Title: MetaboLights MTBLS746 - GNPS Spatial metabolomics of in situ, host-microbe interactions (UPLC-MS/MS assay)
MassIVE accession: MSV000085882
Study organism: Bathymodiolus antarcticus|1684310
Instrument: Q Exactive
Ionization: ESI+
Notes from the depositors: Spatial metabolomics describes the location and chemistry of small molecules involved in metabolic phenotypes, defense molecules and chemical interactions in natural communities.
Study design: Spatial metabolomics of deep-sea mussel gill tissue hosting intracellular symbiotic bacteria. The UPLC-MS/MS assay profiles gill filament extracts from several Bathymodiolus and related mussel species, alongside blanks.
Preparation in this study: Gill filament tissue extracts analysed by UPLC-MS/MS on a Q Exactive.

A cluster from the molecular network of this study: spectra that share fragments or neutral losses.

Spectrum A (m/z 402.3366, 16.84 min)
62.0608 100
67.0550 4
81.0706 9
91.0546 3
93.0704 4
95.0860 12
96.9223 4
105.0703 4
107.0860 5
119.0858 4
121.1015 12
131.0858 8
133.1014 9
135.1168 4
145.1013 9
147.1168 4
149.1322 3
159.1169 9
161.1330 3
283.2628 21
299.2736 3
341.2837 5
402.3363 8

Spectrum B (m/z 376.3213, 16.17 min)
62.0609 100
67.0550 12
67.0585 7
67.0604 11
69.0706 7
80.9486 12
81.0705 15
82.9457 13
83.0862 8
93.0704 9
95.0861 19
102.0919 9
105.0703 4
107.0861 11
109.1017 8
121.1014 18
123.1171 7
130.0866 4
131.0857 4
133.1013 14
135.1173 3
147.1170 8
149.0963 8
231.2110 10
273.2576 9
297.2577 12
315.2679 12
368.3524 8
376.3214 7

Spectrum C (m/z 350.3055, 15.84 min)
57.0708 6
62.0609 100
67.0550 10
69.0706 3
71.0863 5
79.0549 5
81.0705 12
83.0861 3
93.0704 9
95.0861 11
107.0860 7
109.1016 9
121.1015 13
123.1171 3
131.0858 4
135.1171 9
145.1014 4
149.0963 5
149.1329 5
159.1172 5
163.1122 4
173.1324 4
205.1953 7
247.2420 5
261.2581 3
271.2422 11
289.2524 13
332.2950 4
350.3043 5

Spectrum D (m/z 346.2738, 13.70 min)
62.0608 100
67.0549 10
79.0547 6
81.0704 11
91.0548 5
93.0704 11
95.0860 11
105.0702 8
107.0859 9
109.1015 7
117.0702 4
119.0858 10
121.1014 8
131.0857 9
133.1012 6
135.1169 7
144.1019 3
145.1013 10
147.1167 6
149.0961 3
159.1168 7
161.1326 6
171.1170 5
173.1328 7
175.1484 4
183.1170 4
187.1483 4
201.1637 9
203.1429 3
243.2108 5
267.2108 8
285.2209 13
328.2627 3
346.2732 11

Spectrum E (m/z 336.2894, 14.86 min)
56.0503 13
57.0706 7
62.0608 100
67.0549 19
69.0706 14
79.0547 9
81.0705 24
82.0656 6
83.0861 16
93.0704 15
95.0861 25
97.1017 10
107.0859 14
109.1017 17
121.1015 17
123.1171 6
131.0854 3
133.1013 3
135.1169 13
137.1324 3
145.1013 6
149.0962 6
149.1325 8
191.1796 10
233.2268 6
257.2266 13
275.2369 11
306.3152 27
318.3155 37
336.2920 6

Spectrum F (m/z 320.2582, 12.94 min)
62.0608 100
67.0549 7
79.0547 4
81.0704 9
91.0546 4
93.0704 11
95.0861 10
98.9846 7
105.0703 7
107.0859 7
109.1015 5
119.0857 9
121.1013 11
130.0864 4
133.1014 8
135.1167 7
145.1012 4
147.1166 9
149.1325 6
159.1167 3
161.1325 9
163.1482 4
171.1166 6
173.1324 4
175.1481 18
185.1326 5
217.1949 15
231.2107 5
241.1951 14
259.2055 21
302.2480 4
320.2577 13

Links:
A - D: 56.0629 (+C4H8)
A - B: 26.0154 (+C2H2)
D - F: 26.0156 (+C2H2)
C - D: 4.0317 (+H4)
C - E: 14.0161 (+CH2)

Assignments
A: Lipid: NAE 24:5 (C26H43NO2, [M+H]+). The chain is known only by its carbons and double bonds.
D: Fragments are those of a N-acylethanolamine. Mass fits NAE 20:5, C22H35NO2, as [M+H]+.
B: Main product ions: 133.1013 C10H13+, 121.1014 C9H13+, 95.0861 C7H11+, 81.0705 C6H9+, 67.0550 C5H7+, 62.0609 C2H8NO+. NAE 22:4, C24H41NO2, [M+H]+; N-acylethanolamine by its class-specific fragments.
F: Fragments are those of a N-acylethanolamine. Mass fits NAE 18:4, C20H33NO2, as [M+H]+.
C: NAE 20:3, C22H39NO2, [M+H]+; N-acylethanolamine by its class-specific fragments.
E: [M+H]+ of NAE 19:3, C21H37NO2 (rule-based lipid annotation).
